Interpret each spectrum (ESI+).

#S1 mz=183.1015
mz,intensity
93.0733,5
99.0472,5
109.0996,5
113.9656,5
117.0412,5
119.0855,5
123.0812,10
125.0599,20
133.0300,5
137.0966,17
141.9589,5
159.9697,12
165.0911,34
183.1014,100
The ion is C10H15O3+. Elutes at 2.0 min.

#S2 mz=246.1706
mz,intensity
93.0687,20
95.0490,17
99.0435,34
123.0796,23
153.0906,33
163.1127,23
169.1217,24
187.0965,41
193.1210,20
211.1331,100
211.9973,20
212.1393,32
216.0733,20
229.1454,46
Likely formula C12H20O4 ([M+NH4]+, ion C12H24NO4+). Elutes at 2.4 min.

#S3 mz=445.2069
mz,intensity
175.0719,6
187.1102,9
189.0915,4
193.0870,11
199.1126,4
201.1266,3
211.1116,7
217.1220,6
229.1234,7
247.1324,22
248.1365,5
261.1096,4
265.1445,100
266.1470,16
Level 3: C21H32O10 | [M+H]+ | CC(C=CC1(O)C2(C)COC1(C)CC(OC1OC(CO)C(O)C(O)C1O)C2)=CC(=O)O or isomer. Elutes at 2.5 min.

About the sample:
Organism: Homo sapiens
Acquired on: maXis (Bruker Daltonics maXis series)
Preparation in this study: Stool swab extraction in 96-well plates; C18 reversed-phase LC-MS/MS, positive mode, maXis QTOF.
Material: human stool
Study: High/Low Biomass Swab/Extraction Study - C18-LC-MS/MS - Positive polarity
